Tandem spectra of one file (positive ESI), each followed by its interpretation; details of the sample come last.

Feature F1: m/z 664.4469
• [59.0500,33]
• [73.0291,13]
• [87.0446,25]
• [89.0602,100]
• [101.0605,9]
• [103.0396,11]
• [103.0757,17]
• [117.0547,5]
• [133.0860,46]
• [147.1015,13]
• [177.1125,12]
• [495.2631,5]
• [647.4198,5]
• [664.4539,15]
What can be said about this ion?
C30H66NO14+; most likely C30H62O14 as [M+NH4]+. No structure assigned. Likely class: Organooxygen compounds. It comes off at 1.8 min.
Assigned peaks: 59.0500 C3H7O+ | 73.0291 C3H5O2+ | 87.0446 C4H7O2+ | 89.0602 C4H9O2+ | 101.0605 C5H9O2+ | 103.0396 C4H7O3+ | 103.0757 C5H11O2+ | 117.0547 C5H9O3+ | 133.0860 C6H13O3+ | 147.1015 C7H15O3+ | 177.1125 C8H17O4+ | 664.4539 C30H66NO14+ (precursor)

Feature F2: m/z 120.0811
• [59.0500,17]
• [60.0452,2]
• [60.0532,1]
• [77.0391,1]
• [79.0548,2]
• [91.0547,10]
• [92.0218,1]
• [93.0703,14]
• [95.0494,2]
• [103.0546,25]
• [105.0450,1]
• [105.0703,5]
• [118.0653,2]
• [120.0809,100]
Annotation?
The ion is C8H10N+. May be an in-source fragment. It comes off at 1.9 min.
Assigned peaks: 79.0548 C6H7+ (C2H3N lost) | 91.0547 C7H7+ (CH3N lost) | 93.0703 C7H9+ (HCN lost) | 103.0546 C8H7+ (NH3 lost) | 120.0809 C8H10N+ (precursor)

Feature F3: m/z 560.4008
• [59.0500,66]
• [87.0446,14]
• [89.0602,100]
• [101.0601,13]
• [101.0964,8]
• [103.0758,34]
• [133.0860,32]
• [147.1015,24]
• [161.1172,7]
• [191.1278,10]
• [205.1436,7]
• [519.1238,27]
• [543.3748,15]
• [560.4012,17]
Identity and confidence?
C26H58NO11+; most likely C26H54O11 as [M+NH4]+. No structure assigned. It comes off at 1.9 min.
Assigned peaks: 59.0500 C3H7O+ | 87.0446 C4H7O2+ | 89.0602 C4H9O2+ | 101.0601 C5H9O2+ | 101.0964 C6H13O+ | 103.0758 C5H11O2+ | 133.0860 C6H13O3+ | 147.1015 C7H15O3+ | 161.1172 C8H17O3+ | 191.1278 C9H19O4+ | 205.1436 C10H21O4+ | 543.3748 C26H55O11+ (NH3 lost) | 560.4012 C26H58NO11+ (precursor)

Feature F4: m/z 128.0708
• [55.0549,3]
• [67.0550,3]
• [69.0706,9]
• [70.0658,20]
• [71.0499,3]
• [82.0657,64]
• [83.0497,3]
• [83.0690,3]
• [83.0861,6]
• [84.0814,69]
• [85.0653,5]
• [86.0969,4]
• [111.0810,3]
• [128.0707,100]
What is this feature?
The ion is C6H10NO2+. It comes off at 1.9 min.
Assigned peaks: 55.0549 C4H7+ (C2H3NO2 lost) | 67.0550 C5H7+ (CH3NO2 lost) | 69.0706 C5H9+ (CHNO2 lost) | 70.0658 C4H8N+ (C2H2O2 lost) | 71.0499 C4H7O+ (C2H3NO lost) | 82.0657 C5H8N+ (CH2O2 lost) | 83.0497 C5H7O+ (CH3NO lost) | 84.0814 C5H10N+ (CO2 lost) | 85.0653 C5H9O+ (HNCO lost) | 128.0707 C6H10NO2+ (precursor)

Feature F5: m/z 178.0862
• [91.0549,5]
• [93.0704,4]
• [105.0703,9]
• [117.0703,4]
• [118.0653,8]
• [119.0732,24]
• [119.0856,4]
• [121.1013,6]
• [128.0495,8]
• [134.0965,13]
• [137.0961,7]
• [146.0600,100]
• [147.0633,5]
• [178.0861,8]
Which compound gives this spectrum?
The ion is C10H12NO2+. It comes off at 1.9 min.
Assigned peaks: 91.0549 C7H7+ (C3H5NO2 lost) | 105.0703 C8H9+ (C2H3NO2 lost) | 118.0653 C8H8N+ (C2H4O2 lost) | 119.0732 C8H9N+• | 119.0856 C9H11+ (CHNO2 lost) | 128.0495 C9H6N+ (CH6O2 lost) | 134.0965 C9H12N+ (CO2 lost) | 146.0600 C9H8NO+ (CH4O lost) | 178.0861 C10H12NO2+ (precursor)

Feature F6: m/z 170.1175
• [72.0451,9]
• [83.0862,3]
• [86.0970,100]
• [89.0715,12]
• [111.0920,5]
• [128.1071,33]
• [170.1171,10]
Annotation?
The ion is C9H16NO2+. May be an in-source fragment. It comes off at 2.0 min.
Assigned peaks: 72.0451 C3H6NO+ (C6H10O lost) | 86.0970 C5H12N+ (C4H4O2 lost) | 128.1071 C7H14NO+ (C2H2O lost) | 170.1171 C9H16NO2+ (precursor)

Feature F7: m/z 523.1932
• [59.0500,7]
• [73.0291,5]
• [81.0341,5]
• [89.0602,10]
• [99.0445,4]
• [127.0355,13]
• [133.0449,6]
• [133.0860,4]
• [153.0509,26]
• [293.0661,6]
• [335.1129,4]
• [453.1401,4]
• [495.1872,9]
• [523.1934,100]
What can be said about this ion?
[M+H]+ of C23H28F2N6O4S: Ticagrelor, CCCSc1nc(NC2CC2c2ccc(F)c(F)c2)c2nnn(C3CC(OCCO)C(O)C3O)c2n1. It comes off at 2.1 min.
Possible structures for C23H28F2N6O4S [M+H]+ (probability): Ticagrelor, CCCSc1nc(NC2CC2c2ccc(F)c(F)c2)c2nnn(C3CC(OCCO)C(O)C3O)c2n1, p=0.99 | not listed, p=0.01
Assigned peaks: 59.0500 C3H7O+ | 73.0291 C3H5O2+ | 99.0445 C5H7O2+ | 127.0355 C7H5F2+ | 133.0449 C9H6F+ | 153.0509 C9H7F2+ | 523.1934 C23H29F2N6O4S+ (precursor)

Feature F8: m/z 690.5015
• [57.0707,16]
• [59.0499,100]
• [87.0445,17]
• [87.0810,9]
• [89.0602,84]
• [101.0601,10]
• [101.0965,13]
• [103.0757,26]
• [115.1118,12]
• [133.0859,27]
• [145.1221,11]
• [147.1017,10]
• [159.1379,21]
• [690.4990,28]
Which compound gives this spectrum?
C33H72NO13+; most likely C33H68O13 as [M+NH4]+. No structure assigned. Likely class: Organooxygen compounds. It comes off at 2.1 min.
Assigned peaks: 57.0707 C4H9+ | 59.0499 C3H7O+ | 87.0445 C4H7O2+ | 87.0810 C5H11O+ | 89.0602 C4H9O2+ | 101.0601 C5H9O2+ | 101.0965 C6H13O+ | 103.0757 C5H11O2+ | 115.1118 C7H15O+ | 133.0859 C6H13O3+ | 145.1221 C8H17O2+ | 147.1017 C7H15O3+ | 159.1379 C9H19O2+ | 690.4990 C33H72NO13+ (precursor)

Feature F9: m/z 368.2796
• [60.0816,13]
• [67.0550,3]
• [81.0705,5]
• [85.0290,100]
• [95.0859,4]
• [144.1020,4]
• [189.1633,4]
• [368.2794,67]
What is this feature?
The ion is C21H38NO4+. Likely class: Fatty Acyls. It comes off at 2.2 min.
Assigned peaks: 60.0816 C3H10N+ | 81.0705 C6H9+ | 85.0290 C4H5O2+ | 368.2794 C21H38NO4+ (precursor)

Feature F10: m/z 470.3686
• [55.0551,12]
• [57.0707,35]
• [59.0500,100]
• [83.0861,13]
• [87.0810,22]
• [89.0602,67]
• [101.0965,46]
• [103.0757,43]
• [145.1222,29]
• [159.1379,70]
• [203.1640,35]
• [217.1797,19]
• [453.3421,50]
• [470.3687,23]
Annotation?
C23H52NO8+; most likely C23H48O8 as [M+NH4]+. No structure assigned. It comes off at 2.3 min.
Possible structures for C23H48O8 [M+NH4]+ (probability): CCCCOCCCOCCOCCOCCOCCOCCOCCOCCCC (in silico), p=0.08 | CCCCCOCCOCCOCCOCCOCCOCCOCCOCCCC, p=0.04 | not listed, p=0.88
Assigned peaks: 55.0551 C4H7+ | 57.0707 C4H9+ | 59.0500 C3H7O+ | 83.0861 C6H11+ | 87.0810 C5H11O+ | 89.0602 C4H9O2+ | 101.0965 C6H13O+ | 103.0757 C5H11O2+ | 145.1222 C8H17O2+ | 159.1379 C9H19O2+ | 203.1640 C11H23O3+ | 217.1797 C12H25O3+ | 453.3421 C23H49O8+ (NH3 lost) | 470.3687 C23H52NO8+ (precursor)

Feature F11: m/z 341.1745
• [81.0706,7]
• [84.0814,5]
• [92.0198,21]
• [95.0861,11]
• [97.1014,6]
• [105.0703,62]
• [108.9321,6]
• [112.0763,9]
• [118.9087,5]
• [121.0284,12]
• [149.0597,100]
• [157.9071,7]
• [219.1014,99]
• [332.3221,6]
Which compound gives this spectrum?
C21H25O4+; most likely C21H24O4 as [M+H]+. No structure assigned. It comes off at 2.6 min.
Possible structures for C21H24O4 [M+H]+ (probability): 1,5-bis(4-ethoxyphenyl)pentane-1,5-dione, CCOc1ccc(C(=O)CCCC(=O)c2ccc(OCC)cc2)cc1, p=0.22 | CCOc1ccc(C(=O)CC(C)C(=O)c2ccc(OCC)cc2)cc1 (in silico), p=0.03 | not listed, p=0.75
Assigned peaks: 81.0706 C6H9+ | 95.0861 C7H11+ | 97.1014 C7H13+ | 105.0703 C8H9+ | 121.0284 C7H5O2+ | 149.0597 C9H9O2+ | 219.1014 C13H15O3+

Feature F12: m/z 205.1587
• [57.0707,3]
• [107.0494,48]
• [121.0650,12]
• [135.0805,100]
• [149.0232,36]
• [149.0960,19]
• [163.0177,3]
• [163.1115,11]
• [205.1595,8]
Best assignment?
The ion is C14H21O+. It comes off at 2.6 min.
Assigned peaks: 107.0494 C7H7O+ (C7H14 lost) | 121.0650 C8H9O+ (C6H12 lost) | 135.0805 C9H11O+ (C5H10 lost) | 149.0960 C10H13O+ (C4H8 lost) | 163.1115 C11H15O+ (C3H6 lost) | 205.1595 C14H21O+ (precursor)

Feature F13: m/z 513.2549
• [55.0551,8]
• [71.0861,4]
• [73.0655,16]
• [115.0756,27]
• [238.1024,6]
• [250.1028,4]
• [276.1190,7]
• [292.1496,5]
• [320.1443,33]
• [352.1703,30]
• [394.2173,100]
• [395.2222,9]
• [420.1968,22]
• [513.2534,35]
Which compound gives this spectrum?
C32H34FN2O3+; most likely C32H33FN2O3 as [M+H]+. No structure assigned. Likely class: Pyrroles. It comes off at 2.7 min.
Possible structures for C32H33FN2O3 [M+H]+ (probability): COC(=O)CCCCn1c(-c2ccc(F)cc2)c(-c2ccccc2)c(C(=O)Nc2ccccc2)c1C(C)C (in silico), p=0.22 | not listed, p=0.78
Assigned peaks: 55.0551 C4H7+ | 71.0861 C5H11+ | 73.0655 C4H9O+ | 115.0756 C6H11O2+ | 250.1028 C17H13FN+ | 276.1190 C19H15FN+ | 292.1496 C20H19FN+ | 320.1443 C24H18N+ | 352.1703 C25H22NO+ | 394.2173 C28H28NO+ | 420.1968 C29H26NO2+ (C3H8FNO lost) | 513.2534 C32H34FN2O3+ (precursor)

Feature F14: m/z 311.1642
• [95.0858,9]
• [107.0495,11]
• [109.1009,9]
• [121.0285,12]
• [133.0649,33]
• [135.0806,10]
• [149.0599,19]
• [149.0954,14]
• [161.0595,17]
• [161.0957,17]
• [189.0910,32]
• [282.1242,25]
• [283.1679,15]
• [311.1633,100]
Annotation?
The ion is C20H23O3+. It comes off at 2.7 min.
Assigned peaks: 95.0858 C7H11+ | 107.0495 C7H7O+ | 109.1009 C8H13+ | 121.0285 C7H5O2+ | 133.0649 C9H9O+ | 135.0806 C9H11O+ | 149.0599 C9H9O2+ | 161.0595 C10H9O2+ | 161.0957 C11H13O+ | 189.0910 C12H13O2+ | 311.1633 C20H23O3+ (precursor)

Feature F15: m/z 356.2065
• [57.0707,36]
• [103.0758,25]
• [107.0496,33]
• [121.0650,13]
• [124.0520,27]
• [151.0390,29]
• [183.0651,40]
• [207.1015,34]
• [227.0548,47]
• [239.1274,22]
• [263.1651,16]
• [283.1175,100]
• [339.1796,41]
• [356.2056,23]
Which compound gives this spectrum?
C18H30NO6+; most likely C18H26O6 as [M+NH4]+. No structure assigned. Likely class: Benzene and substituted derivatives. It comes off at 2.9 min.
Assigned peaks: 57.0707 C4H9+ | 103.0758 C5H11O2+ | 107.0496 C7H7O+ | 121.0650 C8H9O+ | 124.0520 C7H8O2+• | 151.0390 C8H7O3+ | 183.0651 C9H11O4+ | 207.1015 C12H15O3+ | 227.0548 C10H11O6+ | 263.1651 C16H23O3+ (C2H7NO3 lost) | 283.1175 C14H19O6+ (C4H11N lost) | 356.2056 C18H30NO6+ (precursor)

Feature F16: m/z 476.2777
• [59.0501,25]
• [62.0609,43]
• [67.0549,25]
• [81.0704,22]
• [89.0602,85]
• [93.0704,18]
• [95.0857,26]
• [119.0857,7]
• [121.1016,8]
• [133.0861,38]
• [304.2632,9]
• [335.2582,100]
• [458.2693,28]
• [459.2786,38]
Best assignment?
Fragments are those of a lysophosphatidylethanolamine. Mass fits LPE 18:3, C23H42NO7P, as [M+H]+. It comes off at 2.9 min.
Assigned peaks: 59.0501 C3H7O+ | 62.0609 C2H8NO+ | 67.0549 C5H7+ | 81.0704 C6H9+ | 89.0602 C4H9O2+ | 93.0704 C7H9+ | 95.0857 C7H11+ | 119.0857 C9H11+ | 121.1016 C9H13+ | 133.0861 C6H13O3+ | 335.2582 C21H35O3+ | 458.2693 C23H41NO6P+ (H2O lost)

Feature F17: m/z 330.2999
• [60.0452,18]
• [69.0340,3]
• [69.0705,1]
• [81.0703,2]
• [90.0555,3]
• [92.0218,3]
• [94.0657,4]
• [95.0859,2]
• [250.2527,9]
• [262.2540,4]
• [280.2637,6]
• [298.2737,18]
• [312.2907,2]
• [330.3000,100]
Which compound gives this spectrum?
C19H40NO3+; most likely C19H39NO3 as [M+H]+. No structure assigned. It comes off at 3.0 min.
Assigned peaks: 60.0452 C2H6NO+ | 69.0340 C4H5O+ | 69.0705 C5H9+ | 81.0703 C6H9+ | 90.0555 C3H8NO2+ | 94.0657 C6H8N+ | 95.0859 C7H11+ | 262.2540 C18H32N+ (CH8O3 lost) | 280.2637 C18H34NO+ (CH6O2 lost) | 312.2907 C19H38NO2+ (H2O lost) | 330.3000 C19H40NO3+ (precursor)

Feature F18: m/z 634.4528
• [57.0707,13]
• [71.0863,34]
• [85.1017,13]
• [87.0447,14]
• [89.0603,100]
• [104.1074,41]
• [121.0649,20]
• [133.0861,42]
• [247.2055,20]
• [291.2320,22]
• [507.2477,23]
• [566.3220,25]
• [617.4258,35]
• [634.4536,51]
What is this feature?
The ion is C33H64NO10+. It comes off at 3.2 min.
Assigned peaks: 57.0707 C4H9+ | 71.0863 C5H11+ | 85.1017 C6H13+ | 87.0447 C4H7O2+ | 89.0603 C4H9O2+ | 121.0649 C8H9O+ | 133.0861 C6H13O3+ | 247.2055 C17H27O+ | 291.2320 C19H31O2+ | 617.4258 C33H61O10+ (NH3 lost) | 634.4536 C33H64NO10+ (precursor)

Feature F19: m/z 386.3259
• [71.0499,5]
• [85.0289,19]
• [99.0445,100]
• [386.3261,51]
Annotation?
The ion is C22H44NO4+. Likely class: Fatty Acyls. It comes off at 3.2 min.
Assigned peaks: 71.0499 C4H7O+ | 85.0289 C4H5O2+ | 99.0445 C5H7O2+ | 386.3261 C22H44NO4+ (precursor)

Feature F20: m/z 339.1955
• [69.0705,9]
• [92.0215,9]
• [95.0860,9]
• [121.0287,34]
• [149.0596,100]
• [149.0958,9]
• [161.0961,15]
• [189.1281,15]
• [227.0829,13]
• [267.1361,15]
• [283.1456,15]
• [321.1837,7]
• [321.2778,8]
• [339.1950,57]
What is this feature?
The ion is C22H27O3+. It comes off at 3.2 min.
Assigned peaks: 69.0705 C5H9+ | 95.0860 C7H11+ | 121.0287 C7H5O2+ | 149.0596 C9H9O2+ | 149.0958 C10H13O+ | 161.0961 C11H13O+ | 189.1281 C13H17O+ | 339.1950 C22H27O3+ (precursor)

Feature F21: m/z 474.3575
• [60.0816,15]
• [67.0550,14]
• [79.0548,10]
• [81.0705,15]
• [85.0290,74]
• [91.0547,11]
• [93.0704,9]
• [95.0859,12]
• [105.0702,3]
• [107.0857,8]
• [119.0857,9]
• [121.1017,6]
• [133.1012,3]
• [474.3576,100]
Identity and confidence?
The ion is C29H48NO4+. Likely class: Fatty Acyls. It comes off at 3.3 min.
Assigned peaks: 60.0816 C3H10N+ | 67.0550 C5H7+ | 79.0548 C6H7+ | 81.0705 C6H9+ | 85.0290 C4H5O2+ | 91.0547 C7H7+ | 93.0704 C7H9+ | 95.0859 C7H11+ | 105.0702 C8H9+ | 107.0857 C8H11+ | 119.0857 C9H11+ | 121.1017 C9H13+ | 133.1012 C10H13+ | 474.3576 C29H48NO4+ (precursor)

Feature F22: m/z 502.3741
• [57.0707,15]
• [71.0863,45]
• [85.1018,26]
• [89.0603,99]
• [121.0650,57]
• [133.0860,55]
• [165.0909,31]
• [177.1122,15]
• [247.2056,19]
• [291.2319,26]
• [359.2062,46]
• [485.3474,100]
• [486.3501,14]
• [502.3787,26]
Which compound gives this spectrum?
The ion is C27H52NO7+. Likely class: Benzene and substituted derivatives. It comes off at 3.4 min.
Assigned peaks: 57.0707 C4H9+ | 71.0863 C5H11+ | 85.1018 C6H13+ | 121.0650 C8H9O+ | 165.0909 C10H13O2+ | 247.2056 C17H27O+ | 485.3474 C27H49O7+ (NH3 lost) | 502.3787 C27H52NO7+ (precursor)

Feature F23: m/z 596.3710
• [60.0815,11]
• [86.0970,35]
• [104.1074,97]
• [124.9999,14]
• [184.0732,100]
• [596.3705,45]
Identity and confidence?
Level 3: LPC 24:6 | C32H54NO7P | [M+H]+. Double-bond position and branching are not determined. It comes off at 3.6 min.
Assigned peaks: 60.0815 C3H10N+ | 86.0970 C5H12N+ | 104.1074 C5H14NO+ | 124.9999 C2H6O4P+ | 184.0732 C5H15NO4P+ | 596.3705 C32H55NO7P+ (precursor)

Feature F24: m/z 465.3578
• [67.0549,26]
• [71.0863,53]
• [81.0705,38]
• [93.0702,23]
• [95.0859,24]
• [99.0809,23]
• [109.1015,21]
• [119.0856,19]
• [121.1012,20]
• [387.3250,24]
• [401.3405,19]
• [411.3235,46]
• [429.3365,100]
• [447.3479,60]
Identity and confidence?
The ion is C28H49O5+. It comes off at 4.2 min.
Assigned peaks: 67.0549 C5H7+ | 71.0863 C5H11+ | 81.0705 C6H9+ | 93.0702 C7H9+ | 95.0859 C7H11+ | 99.0809 C6H11O+ | 109.1015 C8H13+ | 119.0856 C9H11+ | 121.1012 C9H13+ | 429.3365 C28H45O3+ (2 H2O lost) | 447.3479 C28H47O4+ (H2O lost)

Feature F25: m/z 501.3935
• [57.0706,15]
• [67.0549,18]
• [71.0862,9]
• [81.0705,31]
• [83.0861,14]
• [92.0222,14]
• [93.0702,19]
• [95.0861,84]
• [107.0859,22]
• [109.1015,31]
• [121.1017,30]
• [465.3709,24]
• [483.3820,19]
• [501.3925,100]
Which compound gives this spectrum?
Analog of Dipterocarpol (CC(C)=CCCC(C)(O)C1CCC2(C)C1CCC1C3(C)CCC(=O)C(C)(C)C3CCC12C); mass difference +58.0055, +C2H2O2. Likely C32H52O4, observed as [M+H]+. The link is tentative. It comes off at 4.5 min.
Assigned peaks: 57.0706 C4H9+ | 67.0549 C5H7+ | 81.0705 C6H9+ | 83.0861 C6H11+ | 93.0702 C7H9+ | 95.0861 C7H11+ | 107.0859 C8H11+ | 109.1015 C8H13+ | 121.1017 C9H13+ | 501.3925 C32H53O4+ (precursor)

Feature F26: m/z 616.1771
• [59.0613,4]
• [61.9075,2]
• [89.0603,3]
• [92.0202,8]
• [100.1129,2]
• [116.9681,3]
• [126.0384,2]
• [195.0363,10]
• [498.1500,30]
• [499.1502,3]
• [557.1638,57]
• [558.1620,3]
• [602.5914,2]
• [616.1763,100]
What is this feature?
Unknown. It comes off at 4.9 min.

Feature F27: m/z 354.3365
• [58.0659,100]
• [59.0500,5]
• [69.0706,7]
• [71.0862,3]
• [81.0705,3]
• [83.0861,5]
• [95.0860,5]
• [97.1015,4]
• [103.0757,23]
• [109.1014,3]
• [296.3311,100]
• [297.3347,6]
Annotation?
The ion is C22H44NO2+. It comes off at 5.0 min.
Assigned peaks: 58.0659 C3H8N+ | 59.0500 C3H7O+ | 69.0706 C5H9+ | 83.0861 C6H11+ | 95.0860 C7H11+ | 97.1015 C7H13+ | 103.0757 C5H11O2+

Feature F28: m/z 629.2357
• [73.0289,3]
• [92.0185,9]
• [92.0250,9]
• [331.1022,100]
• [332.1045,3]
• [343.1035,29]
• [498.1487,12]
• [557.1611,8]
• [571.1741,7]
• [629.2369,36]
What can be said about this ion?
Ion C29H33F3N8O3P+; neutral C29H32F3N8O3P, RDBE 17; structure open. It comes off at 5.2 min.

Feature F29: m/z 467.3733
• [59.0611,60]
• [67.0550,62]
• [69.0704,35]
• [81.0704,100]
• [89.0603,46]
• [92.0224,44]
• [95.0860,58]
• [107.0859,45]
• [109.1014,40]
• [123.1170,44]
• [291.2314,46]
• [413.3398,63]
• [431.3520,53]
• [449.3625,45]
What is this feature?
The ion is C28H51O5+. It comes off at 5.2 min.
Assigned peaks: 67.0550 C5H7+ | 69.0704 C5H9+ | 81.0704 C6H9+ | 95.0860 C7H11+ | 107.0859 C8H11+ | 109.1014 C8H13+ | 123.1170 C9H15+ | 431.3520 C28H47O3+ (2 H2O lost) | 449.3625 C28H49O4+ (H2O lost)

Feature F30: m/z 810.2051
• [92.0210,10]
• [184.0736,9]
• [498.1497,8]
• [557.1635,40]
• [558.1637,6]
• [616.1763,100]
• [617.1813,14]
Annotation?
Unknown. It comes off at 5.2 min.

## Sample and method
Organism or sample type: Homo sapiens
Instrument: Q-Exactive MS
Study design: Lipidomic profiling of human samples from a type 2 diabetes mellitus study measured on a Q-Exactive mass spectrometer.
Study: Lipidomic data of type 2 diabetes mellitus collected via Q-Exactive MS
